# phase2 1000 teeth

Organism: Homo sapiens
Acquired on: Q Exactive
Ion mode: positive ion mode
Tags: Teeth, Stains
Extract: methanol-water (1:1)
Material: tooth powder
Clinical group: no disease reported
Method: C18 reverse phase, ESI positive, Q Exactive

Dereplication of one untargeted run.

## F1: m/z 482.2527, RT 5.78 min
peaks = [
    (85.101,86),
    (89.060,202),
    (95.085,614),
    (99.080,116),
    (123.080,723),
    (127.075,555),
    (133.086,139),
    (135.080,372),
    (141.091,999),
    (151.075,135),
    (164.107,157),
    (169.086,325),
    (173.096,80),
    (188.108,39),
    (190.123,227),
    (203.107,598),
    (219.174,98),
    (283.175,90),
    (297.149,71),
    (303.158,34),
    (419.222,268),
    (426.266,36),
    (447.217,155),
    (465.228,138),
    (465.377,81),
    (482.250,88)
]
Formula only (level 4): ion C28H36NO6+; adduct uncertain.
Peak formulas, by exact mass: 482.250 = C28H36NO6+ precursor | 465.228 = C28H33O6+ loss of NH3 | 447.217 = C28H31O5+ loss of H2O + NH3 | 419.222 = C27H31O4+ loss of CH5NO2 | 297.149 = C19H21O3+ | 219.174 = C15H23O+ | 203.107 = C13H15O2+ | 190.123 = C12H16NO+ | 173.096 = C12H13O+ | 169.086 = C9H13O3+ | 164.107 = C10H14NO+ | 151.075 = C9H11O2+ | 141.091 = C8H13O2+ | 135.080 = C9H11O+ | 127.075 = C7H11O2+ | 123.080 = C8H11O+ | 99.080 = C6H11O+ | 95.085 = C7H11+ | 85.101 = C6H13+

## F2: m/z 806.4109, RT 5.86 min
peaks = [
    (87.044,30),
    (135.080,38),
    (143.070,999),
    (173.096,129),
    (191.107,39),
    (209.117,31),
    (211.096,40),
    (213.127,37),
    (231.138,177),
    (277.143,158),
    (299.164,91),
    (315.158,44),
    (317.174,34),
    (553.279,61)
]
No confident match or formula.

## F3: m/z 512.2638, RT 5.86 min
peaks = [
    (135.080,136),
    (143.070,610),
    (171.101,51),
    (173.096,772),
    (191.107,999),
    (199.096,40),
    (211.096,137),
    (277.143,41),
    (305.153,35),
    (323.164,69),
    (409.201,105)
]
The ion is C29H38NO7+.
Peak formulas, by exact mass: 409.201 = C25H29O5+ | 323.164 = C21H23O3+ | 277.143 = C16H21O4+ | 211.096 = C11H15O4+ | 199.096 = C10H15O4+ | 191.107 = C12H15O2+ | 173.096 = C12H13O+ | 171.101 = C9H15O3+ | 143.070 = C7H11O3+ | 135.080 = C9H11O+

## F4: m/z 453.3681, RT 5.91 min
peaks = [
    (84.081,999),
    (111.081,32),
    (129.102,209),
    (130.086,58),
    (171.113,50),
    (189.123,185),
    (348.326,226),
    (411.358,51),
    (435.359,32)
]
Likely formula C26H48N2O4 ([M+H]+, ion C26H49N2O4+).
Peak formulas, by exact mass: 411.358 = C24H47N2O3+ loss of C2H2O | 348.326 = C23H42NO+ | 189.123 = C8H17N2O3+ | 171.113 = C8H15N2O2+ | 130.086 = C6H12NO2+ | 129.102 = C6H13N2O+ | 84.081 = C5H10N+

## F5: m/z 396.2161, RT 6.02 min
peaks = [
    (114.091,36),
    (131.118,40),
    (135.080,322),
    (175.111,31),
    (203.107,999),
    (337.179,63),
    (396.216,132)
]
Ion formula probably C24H30NO4+.
Peak formulas, by exact mass: 396.216 = C24H30NO4+ precursor | 337.179 = C22H25O3+ loss of C2H5NO | 203.107 = C13H15O2+ | 135.080 = C9H11O+

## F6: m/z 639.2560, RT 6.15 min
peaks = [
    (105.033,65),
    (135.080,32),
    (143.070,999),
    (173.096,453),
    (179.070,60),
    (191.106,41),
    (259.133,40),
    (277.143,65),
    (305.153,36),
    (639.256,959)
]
Likely formula C36H40O9 ([M+Na]+, ion C36H40NaO9+). This ion alone may not settle the call.
Peak formulas, by exact mass: 639.256 = C36H40NaO9+ precursor | 277.143 = C16H21O4+ | 191.106 = C12H15O2+ | 179.070 = C10H11O3+ | 173.096 = C12H13O+ | 143.070 = C7H11O3+ | 105.033 = C7H5O+

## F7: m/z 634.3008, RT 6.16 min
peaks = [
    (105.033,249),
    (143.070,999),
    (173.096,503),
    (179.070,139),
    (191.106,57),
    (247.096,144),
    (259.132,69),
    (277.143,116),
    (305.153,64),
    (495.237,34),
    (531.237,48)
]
Likely formula C36H40O9 ([M+NH4]+, ion C36H44NO9+).
Peak formulas, by exact mass: 531.237 = C32H35O7+ | 305.153 = C21H21O2+ | 277.143 = C16H21O4+ | 259.132 = C16H19O3+ | 247.096 = C14H15O4+ | 191.106 = C12H15O2+ | 179.070 = C10H11O3+ | 173.096 = C12H13O+ | 143.070 = C7H11O3+ | 105.033 = C7H5O+

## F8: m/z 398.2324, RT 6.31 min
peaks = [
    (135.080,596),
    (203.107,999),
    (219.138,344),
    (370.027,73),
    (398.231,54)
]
The ion is C24H32NO4+.
Peak formulas, by exact mass: 398.231 = C24H32NO4+ precursor | 219.138 = C14H19O2+ | 203.107 = C13H15O2+ | 135.080 = C9H11O+

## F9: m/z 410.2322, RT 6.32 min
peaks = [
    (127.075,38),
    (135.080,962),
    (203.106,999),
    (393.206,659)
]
The ion is C25H32NO4+.
Peak formulas, by exact mass: 393.206 = C25H29O4+ loss of NH3 | 203.106 = C13H15O2+ | 135.080 = C9H11O+

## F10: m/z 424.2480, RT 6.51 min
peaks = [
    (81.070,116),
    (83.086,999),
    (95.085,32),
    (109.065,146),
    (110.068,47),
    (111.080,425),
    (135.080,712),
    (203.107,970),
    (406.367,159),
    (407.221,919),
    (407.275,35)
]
Likely formula C26H30O4 ([M+NH4]+, ion C26H34NO4+).
Peak formulas, by exact mass: 407.221 = C26H31O4+ loss of NH3 | 203.107 = C13H15O2+ | 135.080 = C9H11O+ | 111.080 = C7H11O+ | 109.065 = C7H9O+ | 83.086 = C6H11+ | 81.070 = C6H9+

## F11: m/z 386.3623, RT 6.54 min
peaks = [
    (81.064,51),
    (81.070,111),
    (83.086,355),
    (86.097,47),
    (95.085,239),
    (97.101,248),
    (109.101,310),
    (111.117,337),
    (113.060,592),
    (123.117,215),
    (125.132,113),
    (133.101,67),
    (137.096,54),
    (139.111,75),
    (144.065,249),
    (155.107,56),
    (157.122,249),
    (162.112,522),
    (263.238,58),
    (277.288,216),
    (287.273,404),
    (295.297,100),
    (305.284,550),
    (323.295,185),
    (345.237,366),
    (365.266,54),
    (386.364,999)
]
The ion is C23H48NO3+.
Peak formulas, by exact mass: 386.364 = C23H48NO3+ precursor | 323.295 = C21H39O2+ loss of C2H9NO | 305.284 = C21H37O+ loss of C2H11NO2 | 287.273 = C21H35+ loss of C2H13NO3 | 277.288 = C20H37+ | 162.112 = C7H16NO3+ | 157.122 = C9H17O2+ | 155.107 = C9H15O2+ | 139.111 = C9H15O+ | 137.096 = C9H13O+ | 133.101 = C10H13+ | 125.132 = C9H17+ | 123.117 = C9H15+ | 113.060 = C6H9O2+ | 111.117 = C8H15+ | 109.101 = C8H13+ | 97.101 = C7H13+ | 95.085 = C7H11+ | 86.097 = C5H12N+ | 83.086 = C6H11+ | 81.070 = C6H9+

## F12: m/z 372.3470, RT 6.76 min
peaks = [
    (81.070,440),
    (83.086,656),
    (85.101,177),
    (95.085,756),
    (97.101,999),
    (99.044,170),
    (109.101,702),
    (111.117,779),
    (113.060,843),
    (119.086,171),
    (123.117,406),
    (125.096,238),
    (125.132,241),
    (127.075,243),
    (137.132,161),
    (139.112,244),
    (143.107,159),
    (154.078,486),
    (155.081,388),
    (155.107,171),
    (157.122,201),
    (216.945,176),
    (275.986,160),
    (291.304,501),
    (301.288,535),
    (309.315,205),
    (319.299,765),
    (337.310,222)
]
Likely formula C22H42O3 ([M+NH4]+, ion C22H46NO3+).
Peak formulas, by exact mass: 337.310 = C22H41O2+ loss of H2O + NH3 | 319.299 = C22H39O+ loss of 2 H2O + NH3 | 309.315 = C21H41O+ loss of CH5NO2 | 301.288 = C22H37+ loss of H9NO3 | 291.304 = C21H39+ loss of CH7NO3 | 157.122 = C9H17O2+ | 155.107 = C9H15O2+ | 143.107 = C8H15O2+ | 139.112 = C9H15O+ | 137.132 = C10H17+ | 127.075 = C7H11O2+ | 125.132 = C9H17+ | 125.096 = C8H13O+ | 123.117 = C9H15+ | 119.086 = C9H11+ | 113.060 = C6H9O2+ | 111.117 = C8H15+ | 109.101 = C8H13+ | 99.044 = C5H7O2+ | 97.101 = C7H13+ | 95.085 = C7H11+ | 85.101 = C6H13+ | 83.086 = C6H11+ | 81.070 = C6H9+

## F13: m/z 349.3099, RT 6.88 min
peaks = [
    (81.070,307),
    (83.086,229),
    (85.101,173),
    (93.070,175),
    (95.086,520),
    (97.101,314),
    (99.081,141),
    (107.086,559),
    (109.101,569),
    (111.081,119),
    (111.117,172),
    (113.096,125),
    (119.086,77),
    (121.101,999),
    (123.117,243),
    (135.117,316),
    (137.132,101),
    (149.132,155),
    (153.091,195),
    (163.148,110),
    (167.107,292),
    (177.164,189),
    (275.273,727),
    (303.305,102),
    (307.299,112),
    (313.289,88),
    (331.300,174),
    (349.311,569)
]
The ion is C23H41O2+.
Peak formulas, by exact mass: 349.311 = C23H41O2+ precursor | 331.300 = C23H39O+ loss of H2O | 313.289 = C23H37+ loss of 2 H2O | 307.299 = C21H39O+ loss of C2H2O | 303.305 = C22H39+ loss of CH2O2 | 275.273 = C20H35+ loss of C3H6O2 | 177.164 = C13H21+ | 167.107 = C10H15O2+ | 163.148 = C12H19+ | 153.091 = C9H13O2+ | 149.132 = C11H17+ | 137.132 = C10H17+ | 135.117 = C10H15+ | 123.117 = C9H15+ | 121.101 = C9H13+ | 119.086 = C9H11+ | 113.096 = C7H13O+ | 111.117 = C8H15+ | 111.081 = C7H11O+ | 109.101 = C8H13+ | 107.086 = C8H11+ | 99.081 = C6H11O+ | 97.101 = C7H13+ | 95.086 = C7H11+ | 93.070 = C7H9+ | 85.101 = C6H13+ | 83.086 = C6H11+ | 81.070 = C6H9+

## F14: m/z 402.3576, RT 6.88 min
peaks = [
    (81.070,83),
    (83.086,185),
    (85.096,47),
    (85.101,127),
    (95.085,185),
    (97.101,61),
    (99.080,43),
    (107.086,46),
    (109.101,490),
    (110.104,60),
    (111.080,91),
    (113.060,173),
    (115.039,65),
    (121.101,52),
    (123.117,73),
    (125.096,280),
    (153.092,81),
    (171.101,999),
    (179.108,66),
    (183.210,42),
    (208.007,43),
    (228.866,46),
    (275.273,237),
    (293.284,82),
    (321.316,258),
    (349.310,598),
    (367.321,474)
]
Likely formula C23H44O4 ([M+NH4]+, ion C23H48NO4+).
Peak formulas, by exact mass: 367.321 = C23H43O3+ loss of H2O + NH3 | 349.310 = C23H41O2+ loss of 2 H2O + NH3 | 321.316 = C22H41O+ loss of CH7NO3 | 293.284 = C20H37O+ | 275.273 = C20H35+ | 183.210 = C13H27+ | 171.101 = C9H15O3+ | 153.092 = C9H13O2+ | 125.096 = C8H13O+ | 123.117 = C9H15+ | 121.101 = C9H13+ | 115.039 = C5H7O3+ | 113.060 = C6H9O2+ | 111.080 = C7H11O+ | 109.101 = C8H13+ | 107.086 = C8H11+ | 99.080 = C6H11O+ | 97.101 = C7H13+ | 95.085 = C7H11+ | 85.101 = C6H13+ | 83.086 = C6H11+ | 81.070 = C6H9+

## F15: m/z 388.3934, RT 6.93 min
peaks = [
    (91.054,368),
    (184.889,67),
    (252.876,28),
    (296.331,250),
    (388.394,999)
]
[M]+ of C27H50N: N-Benzyldimethylstearyl ammonium, CCCCCCCCCCCCCCCCCC[N+](C)(C)Cc1ccccc1, or an isomer much like it.
Ranked candidates for C27H50N [M]+: N-Benzyldimethylstearyl ammonium, CCCCCCCCCCCCCCCCCC[N+](C)(C)Cc1ccccc1: 0.94 | none of these: 0.06
Peak formulas, by exact mass: 388.394 = C27H50N+ precursor | 296.331 = C20H42N+ loss of C7H8 | 91.054 = C7H7+

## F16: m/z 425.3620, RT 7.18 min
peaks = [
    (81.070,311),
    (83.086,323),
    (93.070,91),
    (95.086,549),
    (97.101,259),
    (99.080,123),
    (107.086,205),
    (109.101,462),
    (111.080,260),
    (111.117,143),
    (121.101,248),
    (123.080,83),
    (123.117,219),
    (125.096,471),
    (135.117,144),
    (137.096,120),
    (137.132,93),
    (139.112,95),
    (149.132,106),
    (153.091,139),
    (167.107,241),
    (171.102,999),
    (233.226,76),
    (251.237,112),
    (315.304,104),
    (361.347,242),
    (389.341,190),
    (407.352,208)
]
The ion is C26H49O4+.
Peak formulas, by exact mass: 407.352 = C26H47O3+ loss of H2O | 389.341 = C26H45O2+ loss of 2 H2O | 361.347 = C25H45O+ loss of CH2O2 + H2O | 315.304 = C23H39+ | 251.237 = C17H31O+ | 233.226 = C17H29+ | 171.102 = C9H15O3+ | 167.107 = C10H15O2+ | 153.091 = C9H13O2+ | 149.132 = C11H17+ | 139.112 = C9H15O+ | 137.132 = C10H17+ | 137.096 = C9H13O+ | 135.117 = C10H15+ | 125.096 = C8H13O+ | 123.117 = C9H15+ | 123.080 = C8H11O+ | 121.101 = C9H13+ | 111.117 = C8H15+ | 111.080 = C7H11O+ | 109.101 = C8H13+ | 107.086 = C8H11+ | 99.080 = C6H11O+ | 97.101 = C7H13+ | 95.086 = C7H11+ | 93.070 = C7H9+ | 83.086 = C6H11+ | 81.070 = C6H9+

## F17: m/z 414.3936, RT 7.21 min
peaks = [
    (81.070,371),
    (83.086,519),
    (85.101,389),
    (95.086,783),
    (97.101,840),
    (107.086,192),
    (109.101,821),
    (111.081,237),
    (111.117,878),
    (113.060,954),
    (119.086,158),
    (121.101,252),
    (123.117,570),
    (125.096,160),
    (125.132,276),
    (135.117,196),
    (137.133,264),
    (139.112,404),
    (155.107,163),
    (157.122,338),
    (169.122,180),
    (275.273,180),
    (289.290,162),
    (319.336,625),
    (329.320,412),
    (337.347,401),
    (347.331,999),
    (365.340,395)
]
Likely formula C25H48O3 ([M+NH4]+, ion C25H52NO3+).
Peak formulas, by exact mass: 365.340 = C24H45O2+ loss of CH7NO | 347.331 = C24H43O+ loss of CH9NO2 | 337.347 = C23H45O+ loss of C2H7NO2 | 329.320 = C24H41+ loss of CH11NO3 | 319.336 = C23H43+ loss of C2H9NO3 | 169.122 = C10H17O2+ | 157.122 = C9H17O2+ | 155.107 = C9H15O2+ | 139.112 = C9H15O+ | 137.133 = C10H17+ | 135.117 = C10H15+ | 125.132 = C9H17+ | 125.096 = C8H13O+ | 123.117 = C9H15+ | 121.101 = C9H13+ | 119.086 = C9H11+ | 113.060 = C6H9O2+ | 111.117 = C8H15+ | 111.081 = C7H11O+ | 109.101 = C8H13+ | 107.086 = C8H11+ | 97.101 = C7H13+ | 95.086 = C7H11+ | 85.101 = C6H13+ | 83.086 = C6H11+ | 81.070 = C6H9+

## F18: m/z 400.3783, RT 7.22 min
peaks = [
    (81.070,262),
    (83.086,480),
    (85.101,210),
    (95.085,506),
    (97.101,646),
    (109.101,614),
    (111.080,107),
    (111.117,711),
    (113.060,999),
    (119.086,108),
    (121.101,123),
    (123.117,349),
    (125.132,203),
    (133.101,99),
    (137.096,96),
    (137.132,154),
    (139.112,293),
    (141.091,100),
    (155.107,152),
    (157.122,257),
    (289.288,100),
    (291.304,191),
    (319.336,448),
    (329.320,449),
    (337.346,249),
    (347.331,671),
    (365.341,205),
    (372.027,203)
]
Likely formula C24H46O3 ([M+NH4]+, ion C24H50NO3+).
Ranked candidates for C24H46O3 [M+NH4]+: CC(C)CCCC(C)CCCC(C)CCCC1CCC(C(C)C(=O)O)OC1: 0.37 | none of these: 0.63
Peak formulas, by exact mass: 365.341 = C24H45O2+ loss of H2O + NH3 | 347.331 = C24H43O+ loss of 2 H2O + NH3 | 337.346 = C23H45O+ loss of CH5NO2 | 329.320 = C24H41+ loss of H9NO3 | 319.336 = C23H43+ loss of CH7NO3 | 291.304 = C21H39+ | 289.288 = C21H37+ | 157.122 = C9H17O2+ | 155.107 = C9H15O2+ | 141.091 = C8H13O2+ | 139.112 = C9H15O+ | 137.132 = C10H17+ | 137.096 = C9H13O+ | 133.101 = C10H13+ | 125.132 = C9H17+ | 123.117 = C9H15+ | 121.101 = C9H13+ | 119.086 = C9H11+ | 113.060 = C6H9O2+ | 111.117 = C8H15+ | 111.080 = C7H11O+ | 109.101 = C8H13+ | 97.101 = C7H13+ | 95.085 = C7H11+ | 85.101 = C6H13+ | 83.086 = C6H11+ | 81.070 = C6H9+

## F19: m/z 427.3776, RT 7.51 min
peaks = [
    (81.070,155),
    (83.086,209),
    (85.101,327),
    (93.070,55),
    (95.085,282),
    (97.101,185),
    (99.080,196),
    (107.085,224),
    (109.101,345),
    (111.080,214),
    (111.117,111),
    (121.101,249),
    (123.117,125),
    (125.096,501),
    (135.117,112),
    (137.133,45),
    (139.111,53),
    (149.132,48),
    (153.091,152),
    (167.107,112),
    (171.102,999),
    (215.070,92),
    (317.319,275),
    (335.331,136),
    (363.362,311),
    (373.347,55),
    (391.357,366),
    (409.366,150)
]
Likely formula C26H50O4 ([M+H]+, ion C26H51O4+).
Peak formulas, by exact mass: 409.366 = C26H49O3+ loss of H2O | 391.357 = C26H47O2+ loss of 2 H2O | 373.347 = C26H45O+ loss of 3 H2O | 363.362 = C25H47O+ loss of CH2O2 + H2O | 335.331 = C23H43O+ loss of C3H8O3 | 317.319 = C23H41+ | 171.102 = C9H15O3+ | 167.107 = C10H15O2+ | 153.091 = C9H13O2+ | 149.132 = C11H17+ | 139.111 = C9H15O+ | 137.133 = C10H17+ | 135.117 = C10H15+ | 125.096 = C8H13O+ | 123.117 = C9H15+ | 121.101 = C9H13+ | 111.117 = C8H15+ | 111.080 = C7H11O+ | 109.101 = C8H13+ | 107.085 = C8H11+ | 99.080 = C6H11O+ | 97.101 = C7H13+ | 95.085 = C7H11+ | 93.070 = C7H9+ | 85.101 = C6H13+ | 83.086 = C6H11+ | 81.070 = C6H9+

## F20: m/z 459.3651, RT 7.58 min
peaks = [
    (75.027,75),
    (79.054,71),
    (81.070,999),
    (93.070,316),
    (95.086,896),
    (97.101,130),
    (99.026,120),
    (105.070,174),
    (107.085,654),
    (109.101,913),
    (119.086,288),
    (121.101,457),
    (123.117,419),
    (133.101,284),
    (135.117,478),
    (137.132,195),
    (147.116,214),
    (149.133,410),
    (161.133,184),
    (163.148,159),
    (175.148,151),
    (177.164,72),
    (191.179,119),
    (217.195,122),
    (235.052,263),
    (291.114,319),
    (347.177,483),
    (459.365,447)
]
Formula only (level 4): C30H50OS, [M+H]+.
Peak formulas, by exact mass: 459.365 = C30H51OS+ precursor | 217.195 = C16H25+ | 191.179 = C14H23+ | 177.164 = C13H21+ | 175.148 = C13H19+ | 163.148 = C12H19+ | 161.133 = C12H17+ | 149.133 = C11H17+ | 147.116 = C11H15+ | 137.132 = C10H17+ | 135.117 = C10H15+ | 133.101 = C10H13+ | 123.117 = C9H15+ | 121.101 = C9H13+ | 119.086 = C9H11+ | 109.101 = C8H13+ | 107.085 = C8H11+ | 105.070 = C8H9+ | 99.026 = C5H7S+ | 97.101 = C7H13+ | 95.086 = C7H11+ | 93.070 = C7H9+ | 81.070 = C6H9+ | 79.054 = C6H7+ | 75.027 = C3H7S+
